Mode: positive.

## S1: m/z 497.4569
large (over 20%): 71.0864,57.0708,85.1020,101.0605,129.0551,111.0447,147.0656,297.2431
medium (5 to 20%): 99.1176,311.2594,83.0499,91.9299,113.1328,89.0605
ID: Ion formula C31H61O4+; adduct and structure open. Confidence 0.99. RT = 14.8 min.
Annotated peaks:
  311.2594 = C19H35O3+
  297.2431 = C18H33O3+
  147.0656 = C6H11O4+
  129.0551 = C6H9O3+
  113.1328 = C8H17+
  111.0447 = C6H7O2+
  101.0605 = C5H9O2+
  99.1176 = C7H15+
  85.1020 = C6H13+
  83.0499 = C5H7O+
  71.0864 = C5H11+
  57.0708 = C4H9+

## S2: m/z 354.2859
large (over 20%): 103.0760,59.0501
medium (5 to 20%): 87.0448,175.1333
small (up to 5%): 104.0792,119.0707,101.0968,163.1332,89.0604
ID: Ion C17H40NO6+, likely [M+NH4]+ of C17H36O6; structure open. Likely class: Organooxygen compounds. Confidence 0.95. RT = 14.8 min.
Annotated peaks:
  175.1333 = C9H19O3+
  103.0760 = C5H11O2+
  87.0448 = C4H7O2+
  59.0501 = C3H7O+
Possible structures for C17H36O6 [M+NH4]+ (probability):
  CCCCOCCOCCOCOCCOCCOCCCC 42%
  something else 58%

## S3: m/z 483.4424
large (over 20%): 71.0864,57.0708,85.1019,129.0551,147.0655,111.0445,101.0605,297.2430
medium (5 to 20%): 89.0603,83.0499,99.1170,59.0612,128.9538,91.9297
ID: Ion C30H59O4+, likely [M+H]+ of C30H58O4; structure open. Likely class: Fatty Acyls. Confidence 0.98. RT = 14.6 min.
Annotated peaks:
  297.2430 = C18H33O3+
  147.0655 = C6H11O4+
  129.0551 = C6H9O3+
  111.0445 = C6H7O2+
  101.0605 = C5H9O2+
  99.1170 = C7H15+
  85.1019 = C6H13+
  83.0499 = C5H7O+
  71.0864 = C5H11+
  57.0708 = C4H9+
Possible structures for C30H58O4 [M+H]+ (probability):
  bis(10-methylundecyl) hexanedioate, CC(C)CCCCCCCCCOC(=O)CCCCC(=O)OCCCCCCCCCC(C)C 24%
  didodecyl hexanedioate, CCCCCCCCCCCCOC(=O)CCCCC(=O)OCCCCCCCCCCCC 9%
  bis(2-ethyldecyl) hexanedioate, CCCCCCCCC(CC)COC(=O)CCCCC(=O)OCC(CC)CCCCCCCC 5%
  bis(2-butyloctyl) hexanedioate, CCCCCCC(CCCC)COC(=O)CCCCC(=O)OCC(CCCC)CCCCCC 4%
  something else 58%

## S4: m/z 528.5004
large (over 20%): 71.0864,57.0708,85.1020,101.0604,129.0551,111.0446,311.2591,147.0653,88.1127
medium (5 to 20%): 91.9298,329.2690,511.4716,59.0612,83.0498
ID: Ion formula C32H66NO4+; adduct and structure open. Likely class: Fatty Acyls. Confidence 1.00. RT = 14.6 min.
Annotated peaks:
  511.4716 = C32H63O4+ (loss of NH3)
  329.2690 = C19H37O4+
  147.0653 = C6H11O4+
  129.0551 = C6H9O3+
  111.0446 = C6H7O2+
  101.0604 = C5H9O2+
  85.1020 = C6H13+
  83.0498 = C5H7O+
  71.0864 = C5H11+
  57.0708 = C4H9+

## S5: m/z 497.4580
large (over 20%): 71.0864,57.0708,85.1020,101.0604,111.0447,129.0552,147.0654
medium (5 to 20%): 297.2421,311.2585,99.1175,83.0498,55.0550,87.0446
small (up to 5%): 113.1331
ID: Ion formula C31H61O4+; adduct and structure open. Likely class: Fatty Acyls. Confidence 0.99. RT = 14.7 min.
Annotated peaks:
  311.2585 = C19H35O3+
  297.2421 = C18H33O3+
  147.0654 = C6H11O4+
  129.0552 = C6H9O3+
  111.0447 = C6H7O2+
  101.0604 = C5H9O2+
  99.1175 = C7H15+
  87.0446 = C4H7O2+
  85.1020 = C6H13+
  83.0498 = C5H7O+
  71.0864 = C5H11+
  57.0708 = C4H9+
  55.0550 = C4H7+

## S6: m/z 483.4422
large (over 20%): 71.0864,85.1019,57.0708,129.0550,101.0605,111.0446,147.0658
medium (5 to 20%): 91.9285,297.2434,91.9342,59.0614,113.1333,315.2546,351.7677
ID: Ion C30H59O4+, likely [M+H]+ of C30H58O4; structure open. Likely class: Fatty Acyls. Confidence 0.98. RT = 14.8 min.
Annotated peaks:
  315.2546 = C18H35O4+
  297.2434 = C18H33O3+
  147.0658 = C6H11O4+
  129.0550 = C6H9O3+
  113.1333 = C8H17+
  111.0446 = C6H7O2+
  101.0605 = C5H9O2+
  85.1019 = C6H13+
  71.0864 = C5H11+
  57.0708 = C4H9+
Possible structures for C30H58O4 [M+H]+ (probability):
  bis(10-methylundecyl) hexanedioate, CC(C)CCCCCCCCCOC(=O)CCCCC(=O)OCCCCCCCCCC(C)C 24%
  didodecyl hexanedioate, CCCCCCCCCCCCOC(=O)CCCCC(=O)OCCCCCCCCCCCC 9%
  bis(2-ethyldecyl) hexanedioate, CCCCCCCCC(CC)COC(=O)CCCCC(=O)OCC(CC)CCCCCCCC 5%
  bis(2-butyloctyl) hexanedioate, CCCCCCC(CCCC)COC(=O)CCCCC(=O)OCC(CCCC)CCCCCC 4%
  something else 58%

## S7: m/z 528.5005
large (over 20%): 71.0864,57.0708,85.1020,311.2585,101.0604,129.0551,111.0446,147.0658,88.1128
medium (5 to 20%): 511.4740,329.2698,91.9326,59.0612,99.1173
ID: Ion formula C32H66NO4+; adduct and structure open. Likely class: Fatty Acyls. Confidence 1.00. RT = 14.8 min.
Annotated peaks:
  511.4740 = C32H63O4+ (loss of NH3)
  329.2698 = C19H37O4+
  147.0658 = C6H11O4+
  129.0551 = C6H9O3+
  111.0446 = C6H7O2+
  101.0604 = C5H9O2+
  99.1173 = C7H15+
  85.1020 = C6H13+
  71.0864 = C5H11+
  57.0708 = C4H9+

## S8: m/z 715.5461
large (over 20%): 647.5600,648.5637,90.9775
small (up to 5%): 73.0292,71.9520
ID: Unknown. RT = 14.8 min

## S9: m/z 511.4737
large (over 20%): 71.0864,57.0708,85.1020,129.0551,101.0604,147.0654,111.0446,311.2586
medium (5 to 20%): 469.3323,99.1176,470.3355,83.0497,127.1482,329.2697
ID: Ion formula C32H63O4+; adduct and structure open. Likely class: Fatty Acyls. Confidence 0.99. RT = 14.7 min.
Annotated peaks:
  329.2697 = C19H37O4+
  311.2586 = C19H35O3+
  147.0654 = C6H11O4+
  129.0551 = C6H9O3+
  127.1482 = C9H19+
  111.0446 = C6H7O2+
  101.0604 = C5H9O2+
  99.1176 = C7H15+
  85.1020 = C6H13+
  83.0497 = C5H7O+
  71.0864 = C5H11+
  57.0708 = C4H9+

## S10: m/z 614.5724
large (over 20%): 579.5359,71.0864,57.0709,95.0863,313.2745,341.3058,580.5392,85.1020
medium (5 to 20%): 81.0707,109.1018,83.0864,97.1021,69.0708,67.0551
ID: diacylglycerol; DG 16:0_18:0; C37H72O5; [M+NH4]+. Branching and the place of the chain on the backbone are not determined. RT = 14.5 min.
Annotated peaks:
  579.5359 = C37H71O4+ (loss of H2O + NH3)
  341.3058 = C21H41O3+
  313.2745 = C19H37O3+
  109.1018 = C8H13+
  97.1021 = C7H13+
  95.0863 = C7H11+
  85.1020 = C6H13+
  83.0864 = C6H11+
  81.0707 = C6H9+
  71.0864 = C5H11+
  69.0708 = C5H9+
  67.0551 = C5H7+
  57.0709 = C4H9+

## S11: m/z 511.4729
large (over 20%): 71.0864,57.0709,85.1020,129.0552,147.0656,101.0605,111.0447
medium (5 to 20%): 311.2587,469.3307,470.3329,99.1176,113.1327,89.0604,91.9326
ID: Ion formula C32H63O4+; adduct and structure open. Likely class: Fatty Acyls. Confidence 0.99. RT = 14.5 min.
Annotated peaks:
  311.2587 = C19H35O3+
  147.0656 = C6H11O4+
  129.0552 = C6H9O3+
  113.1327 = C8H17+
  111.0447 = C6H7O2+
  101.0605 = C5H9O2+
  99.1176 = C7H15+
  85.1020 = C6H13+
  71.0864 = C5H11+
  57.0709 = C4H9+

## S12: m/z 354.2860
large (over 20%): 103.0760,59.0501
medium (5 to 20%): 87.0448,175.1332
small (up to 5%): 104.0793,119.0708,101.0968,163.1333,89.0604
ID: Ion C17H40NO6+, likely [M+NH4]+ of C17H36O6; structure open. Likely class: Organooxygen compounds. Confidence 0.95. RT = 14.6 min.
Annotated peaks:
  175.1332 = C9H19O3+
  103.0760 = C5H11O2+
  87.0448 = C4H7O2+
  59.0501 = C3H7O+
Possible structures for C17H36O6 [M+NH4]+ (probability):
  CCCCOCCOCCOCOCCOCCOCCCC 42%
  something else 58%

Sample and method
Organism: Homo sapiens
MS platform: Q-Exactive
Preparation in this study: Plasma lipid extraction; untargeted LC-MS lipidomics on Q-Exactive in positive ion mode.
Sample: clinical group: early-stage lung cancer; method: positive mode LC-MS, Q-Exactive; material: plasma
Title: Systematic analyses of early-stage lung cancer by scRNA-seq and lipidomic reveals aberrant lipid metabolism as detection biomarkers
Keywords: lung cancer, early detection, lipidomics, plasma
